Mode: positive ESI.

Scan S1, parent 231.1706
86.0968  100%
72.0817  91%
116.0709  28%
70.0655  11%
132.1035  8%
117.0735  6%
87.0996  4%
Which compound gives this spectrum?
Ion formula C11H23N2O3+; adduct and structure open. (p = 1.00). Observed at 57 s.
Peak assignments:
70.0655 C4H8N+
72.0817 C4H10N+
86.0968 C5H12N+
116.0709 C5H10NO2+

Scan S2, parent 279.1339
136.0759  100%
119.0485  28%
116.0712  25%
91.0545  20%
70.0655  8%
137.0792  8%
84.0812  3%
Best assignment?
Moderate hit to tyrosyl-proline, NC(Cc1ccc(O)cc1)C(=O)N1CCCC1C(=O)O; C14H18N2O4 as [M+H]+. The formula is firmer than the structure. Observed at 46 s.
Peak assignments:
70.0655 C4H8N+
84.0812 C5H10N+
91.0545 C7H7+
116.0712 C5H10NO2+
119.0485 C8H7O+
136.0759 C8H10NO+

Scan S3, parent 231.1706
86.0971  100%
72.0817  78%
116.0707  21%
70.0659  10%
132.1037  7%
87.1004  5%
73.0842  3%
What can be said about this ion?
Ion formula C11H23N2O3+; adduct and structure open. Class: Carboxylic acids and derivatives. (p = 1.00). Observed at 56 s.
Peak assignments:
70.0659 C4H8N+
72.0817 C4H10N+
86.0971 C5H12N+
116.0707 C5H10NO2+

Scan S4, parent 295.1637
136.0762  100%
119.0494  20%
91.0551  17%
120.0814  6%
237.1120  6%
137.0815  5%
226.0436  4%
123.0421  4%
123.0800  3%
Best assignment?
H-Tyr-Leu-OH, CC(C)CC(NC(=O)C(N)Cc1ccc(O)cc1)C(=O)O or a close isomer (C15H22N2O4, [M+H]+). (p = 0.92). Observed at 96 s.
Peak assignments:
91.0551 C7H7+
119.0494 C8H7O+
120.0814 C8H10N+
136.0762 C8H10NO+
237.1120 C13H17O4+ (C2H6N2 lost)
Candidates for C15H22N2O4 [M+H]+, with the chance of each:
H-Tyr-Leu-OH, CC(C)CC(NC(=O)C(N)Cc1ccc(O)cc1)C(=O)O, p=34%
H-Tyr-Ile-OH, CCC(C)C(NC(=O)C(N)Cc1ccc(O)cc1)C(=O)O, p=9%
other, p=57%

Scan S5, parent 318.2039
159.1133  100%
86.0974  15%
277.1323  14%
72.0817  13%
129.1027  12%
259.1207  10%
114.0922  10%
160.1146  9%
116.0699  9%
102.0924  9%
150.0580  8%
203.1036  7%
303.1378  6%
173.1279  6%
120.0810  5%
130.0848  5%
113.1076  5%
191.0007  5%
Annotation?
C14H28N3O5+; most likely C14H27N3O5 as [M+H]+. No structure assigned. Class: Carboxylic acids and derivatives. (p = 0.94). Observed at 157 s.
Peak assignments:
72.0817 C4H10N+
86.0974 C5H12N+
102.0924 C5H12NO+
113.1076 C6H13N2+
114.0922 C6H12NO+
116.0699 C5H10NO2+
120.0810 C8H10N+
129.1027 C6H13N2O+
159.1133 C7H15N2O2+
173.1279 C8H17N2O2+
203.1036 C8H15N2O4+
Candidates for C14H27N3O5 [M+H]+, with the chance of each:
Ser-Val-Leu, CC(C)CC(NC(=O)C(NC(=O)C(N)CO)C(C)C)C(=O)O, p=13%
Ser-Val-Ile, CCC(C)C(NC(=O)C(NC(=O)C(N)CO)C(C)C)C(=O)O, p=7%
other, p=80%

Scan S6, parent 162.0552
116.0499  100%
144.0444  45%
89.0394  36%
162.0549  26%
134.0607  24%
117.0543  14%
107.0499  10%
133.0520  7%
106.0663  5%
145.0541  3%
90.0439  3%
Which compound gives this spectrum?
Ion formula C9H8NO2+; adduct and structure open. Class: Quinolines and derivatives. (p = 1.00). Observed at 98 s.
Peak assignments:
89.0394 C7H5+ (C2H3NO2 lost)
107.0499 C7H7O+ (C2HNO lost)
116.0499 C8H6N+ (CH2O2 lost)
134.0607 C8H8NO+ (CO lost)
144.0444 C9H6NO+ (H2O lost)
162.0549 C9H8NO2+ (precursor)

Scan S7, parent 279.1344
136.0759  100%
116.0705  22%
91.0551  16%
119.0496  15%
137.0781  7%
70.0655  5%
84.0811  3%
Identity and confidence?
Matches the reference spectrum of tyrosyl-proline. Formula C14H18N2O4, ion [M+H]+, structure NC(Cc1ccc(O)cc1)C(=O)N1CCCC1C(=O)O. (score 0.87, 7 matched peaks). Observed at 44 s.
Peak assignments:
70.0655 C4H8N+ pyrrolinium (proline/pyrrolidine immonium)
91.0551 C7H7+ benzyl/tropylium
116.0705 C5H10NO2+ from *N1CCCC1C(=O)O
119.0496 C8H7O+
136.0759 C8H10NO+ tyrosine immonium

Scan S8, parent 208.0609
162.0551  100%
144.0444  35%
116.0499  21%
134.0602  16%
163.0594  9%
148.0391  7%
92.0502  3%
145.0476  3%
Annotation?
C10H10NO4+; most likely C10H9NO4 as [M+H]+. No structure assigned. Class: Indoles and derivatives. (p = 1.00). Observed at 96 s.
Peak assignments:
116.0499 C8H6N+ (C2H4O4 lost)
134.0602 C8H8NO+ (C2H2O3 lost)
144.0444 C9H6NO+ (CH2O2 + H2O lost)
148.0391 C8H6NO2+ (C2H4O2 lost)
162.0551 C9H8NO2+ (CH2O2 lost)
Candidates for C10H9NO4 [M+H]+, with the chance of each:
2-(7-hydroxy-2-oxo-1,3-dihydroindol-3-yl)acetic acid, O=C(O)CC1C(=O)Nc2c(O)cccc21, p=14%
2-(6-hydroxy-2-oxo-1,3-dihydroindol-3-yl)acetic acid, O=C(O)CC1C(=O)Nc2cc(O)ccc21, p=5%
2-(5-hydroxy-2-oxo-1,3-dihydroindol-3-yl)acetic acid, O=C(O)CC1C(=O)Nc2ccc(O)cc21 (in silico), p=3%
other, p=78%

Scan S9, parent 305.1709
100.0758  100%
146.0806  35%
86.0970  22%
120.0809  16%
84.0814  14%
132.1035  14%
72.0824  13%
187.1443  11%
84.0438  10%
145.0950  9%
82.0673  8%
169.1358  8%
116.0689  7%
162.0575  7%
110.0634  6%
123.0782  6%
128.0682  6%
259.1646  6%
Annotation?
Ion formula C13H25N2O6+; adduct and structure open. (p = 0.91). Observed at 66 s.
Peak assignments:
84.0438 C4H6NO+
84.0814 C5H10N+
86.0970 C5H12N+
100.0758 C5H10NO+
120.0809 C8H10N+
146.0806 C6H12NO3+
187.1443 C9H19N2O2+
259.1646 C12H23N2O4+ (CH2O2 lost)

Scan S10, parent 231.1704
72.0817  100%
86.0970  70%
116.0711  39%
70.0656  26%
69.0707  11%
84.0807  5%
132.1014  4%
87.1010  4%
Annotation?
C11H23N2O3+; most likely C11H22N2O3 as [M+H]+. No structure assigned. Class: Carboxylic acids and derivatives. (p = 0.97). Observed at 52 s.
Peak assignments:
69.0707 C5H9+
70.0656 C4H8N+
72.0817 C4H10N+
84.0807 C5H10N+
86.0970 C5H12N+
116.0711 C5H10NO2+
132.1014 C6H14NO2+ (C5H9NO lost)

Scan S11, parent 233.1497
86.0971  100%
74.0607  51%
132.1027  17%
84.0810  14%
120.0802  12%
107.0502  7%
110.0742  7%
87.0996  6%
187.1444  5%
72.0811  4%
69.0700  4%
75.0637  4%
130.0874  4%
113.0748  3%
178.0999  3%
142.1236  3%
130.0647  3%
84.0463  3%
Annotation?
C10H21N2O4+; most likely C10H20N2O4 as [M+H]+. No structure assigned. Class: Carboxylic acids and derivatives. (p = 0.97). Observed at 43 s.
Peak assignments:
69.0700 C5H9+
72.0811 C4H10N+
74.0607 C3H8NO+
84.0810 C5H10N+
86.0971 C5H12N+
107.0502 C7H7O+
120.0802 C8H10N+
132.1027 C6H14NO2+
187.1444 C9H19N2O2+ (CH2O2 lost)
Candidates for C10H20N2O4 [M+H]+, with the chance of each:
Thr-Ile, CCC(C)C(NC(=O)C(N)C(C)O)C(=O)O, p=18%
Threonylleucine, CC(C)CC(NC(=O)C(N)C(C)O)C(=O)O, p=6%
other, p=76%

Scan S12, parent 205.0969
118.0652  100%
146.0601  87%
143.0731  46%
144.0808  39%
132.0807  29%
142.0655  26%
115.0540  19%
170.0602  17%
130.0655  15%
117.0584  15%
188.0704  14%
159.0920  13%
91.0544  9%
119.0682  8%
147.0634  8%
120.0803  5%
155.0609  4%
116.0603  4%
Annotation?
[M+H]+ of Tryptophan (C11H12N2O2); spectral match. C(=O)(O)C(N)Cc1c[nH]c2ccccc12. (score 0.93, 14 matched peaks). Observed at 53 s.
Peak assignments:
91.0544 C7H7+
115.0540 C9H7+ (C2H6N2O2 lost)
117.0584 C8H7N+•
118.0652 C8H8N+ from *c1c[nH]c2ccccc12
130.0655 C9H8N+ indolylmethyl (quinolinium)
132.0807 C9H10N+ from *Cc1c[nH]c2ccccc12
142.0655 C10H8N+ (CH5NO2 lost)
143.0731 C10H9N+•
144.0808 C10H10N+ (CH3NO2 lost)
146.0601 C9H8NO+ (C2H5NO lost)
159.0920 C10H11N2+ tryptophan immonium
170.0602 C11H8NO+ (H2O + NH3 lost)
188.0704 C11H10NO2+ (NH3 lost)

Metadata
Source: Homo sapiens
Instrument: maXis
Method: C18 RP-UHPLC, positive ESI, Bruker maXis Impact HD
Material: feces (swab extract)
Extract: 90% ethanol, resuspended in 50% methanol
Project: feeding study
